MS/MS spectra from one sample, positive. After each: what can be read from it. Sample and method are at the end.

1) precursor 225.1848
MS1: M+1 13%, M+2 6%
57.071 653 C4H9+
58.066 206
69.071 375 C5H9+
71.086 312 C5H11+
81.070 268 C6H9+
83.086 423 C6H11+
85.102 269 C6H13+
93.070 338 C7H9+
95.086 615 C7H11+
97.101 308 C7H13+
109.065 179 C7H9O+
109.101 999 C8H13+
113.060 324 C6H9O2+
113.096 286 C7H13O+
121.065 290 C8H9O+
121.101 272 C9H13+
123.080 550 C8H11O+
123.117 596
127.112 207 C8H15O+
137.096 716 C9H13O+
137.132 221 C10H17+
149.023 366
165.054 858
169.086 180
179.179 369 C13H23+
189.163 189 C14H21+
207.174 264 C14H23O+
225.184 491 precursor
Annotation: The ion is C14H25O2+. Estimated probability 1.00. Eluted at 413 s. Energy setting: 30.

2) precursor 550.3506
83.050 24
86.097 40
104.107 25
105.070 221 C8H9+
111.044 50 C6H7O2+
119.049 719 C8H7O+
120.053 53
120.057 33
129.055 33
136.052 40
184.073 999 C5H15NO4P+
185.077 52
265.107 80 C14H17O5+
331.130 77
377.090 40
387.192 57
395.101 136
433.153 73
451.164 124
Annotation: The ion is C27H53NO8P+. Class: Glycerophospholipids. Estimated probability 0.91. Eluted at 415 s. Energy setting: 30.

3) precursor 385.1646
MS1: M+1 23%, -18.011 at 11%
69.034 28
81.034 21
83.050 43 C5H7O+
105.070 134 C8H9+
111.044 106 C6H7O2+
119.049 999 C8H7O+
120.052 97
121.065 48 C8H9O+
129.054 43 C6H9O3+
130.050 21
Annotation: Ion C22H25O6+, likely [M+H]+ of C22H24O6; structure open. Estimated probability 0.91. Eluted at 416 s. Energy setting: 30.

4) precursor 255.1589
55.055 62 C4H7+
57.071 527 C4H9+
67.055 139 C5H7+
69.071 231 C5H9+
71.086 117 C5H11+
81.070 293 C6H9+
83.086 222 C6H11+
85.102 65 C6H13+
93.070 69 C7H9+
95.086 414 C7H11+
97.101 132 C7H13+
99.081 61 C6H11O+
107.086 81 C8H11+
109.101 469 C8H13+
111.117 92 C8H15+
121.101 98 C9H13+
123.117 169
125.096 60 C8H13O+
127.112 150 C8H15O+
135.117 78 C10H15+
137.096 114 C9H13O+
137.132 69 C10H17+
139.075 93 C8H11O2+
149.132 140 C11H17+
151.148 142 C11H19+
167.143 63 C11H19O+
195.138 999 C12H19O2+
196.141 139
Annotation: The ion is C14H23O4+. Estimated probability 0.94. Eluted at 418 s. Energy setting: 30.

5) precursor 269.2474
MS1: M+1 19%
55.055 79 C4H7+
57.071 161 C4H9+
69.071 789 C5H9+
71.086 70 C5H11+
81.070 183 C6H9+
83.086 400 C6H11+
85.065 166 C5H9O+
95.086 352 C7H11+
97.102 297 C7H13+
99.081 64 C6H11O+
107.086 166 C8H11+
109.101 999 C8H13+
110.105 102
111.117 387 C8H15+
121.101 202 C9H13+
123.117 783
124.120 75
125.096 62 C8H13O+
127.112 267 C8H15O+
135.117 198 C10H15+
137.132 426 C10H17+
149.132 283
151.148 200 C11H19+
163.148 225
177.164 134
191.179 266 C14H23+
193.195 76 C14H25+
233.226 101 C17H29+
Annotation: Ion C17H33O2+, likely [M+H]+ of C17H32O2; structure open. Estimated probability 0.86. Eluted at 418 s. Energy setting: 30.
Structure candidates for C17H32O2 [M+H]+, most likely first: CC(O)CC1C(C)(O)CCC2C(C)(C)CCCC21C (0.16); other (0.84)

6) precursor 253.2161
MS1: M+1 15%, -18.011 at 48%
55.055 102 C4H7+
57.071 999 C4H9+
67.055 237 C5H7+
69.071 415 C5H9+
71.086 162 C5H11+
81.070 567 C6H9+
83.086 405 C6H11+
85.102 129 C6H13+
93.070 104 C7H9+
95.086 808 C7H11+
97.101 239 C7H13+
107.086 126 C8H11+
109.101 740 C8H13+
111.081 102 C7H11O+
111.117 188 C8H15+
121.101 180 C9H13+
123.117 369
127.112 335 C8H15O+
133.101 94 C10H13+
135.117 131 C10H15+
137.096 140 C9H13O+
137.132 161 C10H17+
149.132 106 C11H17+
151.148 195 C11H19+
195.138 901 C12H19O2+
207.210 139 C15H27+
217.194 175
235.205 105 C16H27O+
Annotation: The ion is C16H29O2+. Estimated probability 1.00. Eluted at 418 s. Energy setting: 30.

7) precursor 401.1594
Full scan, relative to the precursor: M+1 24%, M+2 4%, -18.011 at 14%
69.034 22
111.044 32
119.049 999 C8H7O+
120.052 84
129.054 25
Annotation: Ion C22H25O7+, likely [M+H]+ of C22H24O7; structure open. Estimated probability 0.95. Eluted at 420 s. Energy setting: 30.

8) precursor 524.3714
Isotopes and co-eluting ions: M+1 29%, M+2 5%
60.082 22
86.097 85 C5H12N+
104.107 737 C5H14NO+
105.070 28
105.111 35
119.049 143 C8H7O+
120.053 57
125.000 21
184.073 999 C5H15NO4P+
185.077 59
331.130 33
341.305 27
387.193 29
395.101 42
433.153 29
451.164 37
506.360 46 C26H53NO6P+
524.371 31 precursor
Annotation: LPC 18:0, C26H54NO7P, [M+H]+; lysophosphatidylcholine by its class-specific fragments. Eluted at 422 s. Energy setting: 30.

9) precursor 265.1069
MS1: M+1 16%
57.034 41 C3H5O+
57.071 22
69.034 180 C4H5O+
71.050 22
81.034 112 C5H5O+
83.050 107 C5H7O+
85.029 54 C4H5O2+
95.086 33
109.101 27
111.044 70 C6H7O2+
119.049 999 C8H7O+
120.053 88
123.117 21
129.055 163 C6H9O3+
137.060 44 C8H9O2+
265.107 89 precursor
Annotation: The ion is C14H17O5+. Class: Benzene and substituted derivatives. Estimated probability 1.00. Eluted at 423 s. Energy setting: 30.

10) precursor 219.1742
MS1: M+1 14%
53.039 10 C4H5+
57.071 28 C4H9+
67.055 13 C5H7+
69.071 10 C5H9+
81.070 10 C6H9+
83.050 26 C5H7O+
93.070 8 C7H9+
95.050 31 C6H7O+
95.086 11 C7H11+
107.086 9 C8H11+
109.101 13 C8H13+
119.049 68 C8H7O+
119.086 11 C9H11+
121.101 17 C9H13+
133.101 10 C10H13+
137.059 9
141.000 47
142.996 11
143.999 17
147.116 10 C11H15+
149.132 11 C11H17+
161.026 9
161.096 8 C11H13O+
161.132 10 C12H17+
203.143 67 C14H19O+
217.123 14
217.195 20
219.174 999 precursor
Annotation: The ion is C15H23O+. Estimated probability 1.00. Eluted at 423 s. Energy setting: 30.

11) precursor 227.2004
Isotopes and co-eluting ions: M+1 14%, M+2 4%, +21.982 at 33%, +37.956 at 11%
57.071 768 C4H9+
69.071 934 C5H9+
71.086 377 C5H11+
81.070 496 C6H9+
83.086 810 C6H11+
85.065 313 C5H9O+
95.086 982 C7H11+
97.102 425 C7H13+
99.081 252 C6H11O+
100.112 787
107.086 459 C8H11+
109.065 531 C7H9O+
109.101 841 C8H13+
111.117 282 C8H15+
113.060 319 C6H9O2+
121.101 836 C9H13+
123.080 999 C8H11O+
123.117 659
125.096 261 C8H13O+
135.117 408
141.000 526
149.096 334
149.132 430 C11H17+
151.148 726 C11H19+
169.086 576
169.158 615 C11H21O+
172.042 363
191.179 353 C14H23+
Annotation: Ion C14H27O2+, likely [M+H]+ of C14H26O2; structure open. Estimated probability 0.97. Eluted at 424 s. Energy setting: 30.

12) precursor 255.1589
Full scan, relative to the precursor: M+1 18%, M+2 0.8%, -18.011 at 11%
57.071 89 C4H9+
67.055 22
69.071 30
81.070 49 C6H9+
83.086 42 C6H11+
95.086 81 C7H11+
109.101 155 C8H13+
123.117 38
125.096 30
135.080 25
135.117 23
137.096 59 C9H13O+
139.075 90 C8H11O2+
149.132 70 C11H17+
151.112 27
151.148 103 C11H19+
153.091 20
167.143 56 C11H19O+
175.148 30
191.143 49 C13H19O+
193.158 50 C13H21O+
195.138 999 C12H19O2+
196.141 148
199.096 22
255.159 36 precursor
Annotation: The ion is C14H23O4+. Estimated probability 0.99. Eluted at 429 s. Energy setting: 30.

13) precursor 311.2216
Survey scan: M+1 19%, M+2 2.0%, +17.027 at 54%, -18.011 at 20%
57.071 88 C4H9+
109.101 57 C8H13+
137.096 37
139.075 48 C8H11O2+
149.132 35
151.148 50 C11H19+
167.143 22
191.143 29
193.158 42 C13H21O+
195.138 999 C12H19O2+
196.141 142
199.096 21
255.158 88
Annotation: Ion C18H31O4+, likely [M+H]+ of C18H30O4; structure open. Estimated probability 0.91. Eluted at 430 s. Energy setting: 30.

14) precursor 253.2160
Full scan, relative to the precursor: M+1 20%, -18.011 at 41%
57.071 116 C4H9+
67.055 43 C5H7+
69.071 71 C5H9+
71.086 30
81.070 120 C6H9+
83.086 69 C6H11+
95.086 165 C7H11+
97.101 35
109.101 203 C8H13+
111.117 31
121.101 30
123.117 74
125.096 27
135.117 25
137.096 60 C9H13O+
137.132 35
139.075 83 C8H11O2+
149.132 62 C11H17+
151.112 30
151.148 107 C11H19+
153.091 22
167.143 47 C11H19O+
175.148 25
191.143 46 C13H19O+
193.158 49 C13H21O+
195.138 999 C12H19O2+
207.210 28
217.195 38
Annotation: The ion is C16H29O2+. Estimated probability 0.99. Eluted at 431 s. Energy setting: 30.

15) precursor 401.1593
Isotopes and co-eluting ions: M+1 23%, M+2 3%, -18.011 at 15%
81.034 20
111.044 34
119.049 999 C8H7O+
120.052 90
129.055 33
Annotation: Ion C22H25O7+, likely [M+H]+ of C22H24O7; structure open. Class: Benzene and substituted derivatives. Estimated probability 0.95. Eluted at 431 s. Energy setting: 30.

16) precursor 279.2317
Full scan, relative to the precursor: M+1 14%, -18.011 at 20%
57.071 130 C4H9+
67.055 39
69.071 81 C5H9+
71.086 47 C5H11+
81.070 101 C6H9+
83.086 98 C6H11+
93.070 36
95.086 131 C7H11+
97.065 31
97.102 45 C7H13+
105.070 104 C8H9+
107.086 46 C8H11+
109.101 159 C8H13+
111.081 33
119.049 660 C8H7O+
121.101 79 C9H13+
123.117 88
133.101 31
135.117 41 C10H15+
137.096 52 C9H13O+
137.132 44 C10H17+
143.085 34
145.101 999 C11H13+
149.023 340
149.132 43 C11H17+
150.027 36
163.148 28
279.232 65 precursor
Annotation: The ion is C18H31O2+. Estimated probability 0.99. Eluted at 434 s. Energy setting: 30.

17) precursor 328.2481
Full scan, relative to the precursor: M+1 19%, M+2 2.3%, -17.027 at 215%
57.071 62 C4H9+
119.049 52 C8H7O+
145.101 59 C11H13+
193.158 25
195.138 999 C12H19O2+
196.141 142
237.148 36
255.158 565
256.162 104
311.221 50
Annotation: Ion C18H34NO4+, likely [M+NH4]+ of C18H30O4; structure open. Estimated probability 0.95. Eluted at 434 s. Energy setting: 30.

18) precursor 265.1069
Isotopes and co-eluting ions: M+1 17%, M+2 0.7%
57.034 35
69.034 79 C4H5O+
81.034 44 C5H5O+
83.050 56 C5H7O+
85.029 26
95.086 28
109.101 24
111.044 55 C6H7O2+
119.049 999 C8H7O+
120.052 103
123.117 21
129.055 87 C6H9O3+
137.060 20
265.107 54 precursor
Annotation: The ion is C14H17O5+. Class: Benzene and substituted derivatives. Estimated probability 1.00. Eluted at 435 s. Energy setting: 30.

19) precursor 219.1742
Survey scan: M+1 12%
53.039 14 C4H5+
57.071 26 C4H9+
81.070 10 C6H9+
83.050 17 C5H7O+
85.065 49 C5H9O+
95.049 31 C6H7O+
95.086 11 C7H11+
105.045 9
105.070 10 C8H9+
107.086 12 C8H11+
109.101 13 C8H13+
119.049 74 C8H7O+
119.085 10 C9H11+
121.101 17 C9H13+
133.101 9 C10H13+
135.117 17 C10H15+
141.000 49
142.996 23
143.999 14
149.132 15 C11H17+
159.117 9 C12H15+
161.026 9
161.132 12 C12H17+
203.143 60 C14H19O+
204.146 10
217.122 18
217.194 19
219.174 999 precursor
Annotation: The ion is C15H23O+. Estimated probability 1.00. Eluted at 435 s. Energy setting: 30.

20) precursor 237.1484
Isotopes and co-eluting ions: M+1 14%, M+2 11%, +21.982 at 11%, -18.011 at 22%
55.055 295 C4H7+
57.071 860 C4H9+
69.071 459 C5H9+
81.070 487 C6H9+
83.086 367 C6H11+
95.086 969 C7H11+
97.102 313 C7H13+
107.086 359 C8H11+
109.101 820 C8H13+
116.968 498
119.049 842 C8H7O+
121.101 502 C9H13+
123.117 598
131.085 403 C10H11+
133.101 286 C10H13+
135.080 412 C9H11O+
135.117 324 C10H15+
137.096 892 C9H13O+
151.112 459 C10H15O+
177.127 384 C12H17O+
179.106 999 C11H15O2+
191.143 880 C13H19O+
193.158 510 C13H21O+
195.036 340
217.195 516
235.169 596
235.205 672
237.148 933 precursor
Annotation: Ion C14H21O3+, likely [M+H]+ of C14H20O3; structure open. Estimated probability 0.92. Eluted at 435 s. Energy setting: 30.

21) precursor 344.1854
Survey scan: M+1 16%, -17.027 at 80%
57.071 54 C4H9+
91.055 42 C7H7+
105.070 81 C8H9+
109.101 37
119.049 797 C8H7O+
119.086 21
120.052 58
123.117 45
137.060 44 C8H9O2+
143.085 50 C11H11+
145.101 999 C11H13+
146.104 95
Annotation: Ion C20H26NO4+, likely [M+NH4]+ of C20H22O4; structure open. Estimated probability 0.98. Eluted at 435 s. Energy setting: 30.

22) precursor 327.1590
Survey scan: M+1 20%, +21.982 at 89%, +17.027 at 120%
57.071 49 C4H9+
119.049 54 C8H7O+
145.101 63 C11H13+
193.158 30
195.138 999 C12H19O2+
237.148 36
255.158 590
311.221 65
Annotation: The ion is C20H23O4+. Estimated probability 0.94. Eluted at 436 s. Energy setting: 30.

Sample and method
Organism or sample type: Cricetulus griseus
MS platform: Thermo Q Exactive Orbitrap
Study design: Lipidomics of Golgi membrane from Chinese hamster ovary cells to detect short acyl chain phosphatidylcholines. The finding suggests how short phosphatidic acid and diacylglycerol could be generated for COPI vesicle fission. Only one run is present, so there is no comparison.
Extract: acidified chloroform/methanol (1:2)
Material: Golgi membrane from CHO cells
Run details: Golgi membrane sample; chromatography: Reversed phase; ACQUITY BEH C8 column (2.1 × 100 mm, 1.7 µm)
Project: Analysis of short chain phosphatidylcholine (PC) on the Golgi membrane
Accession: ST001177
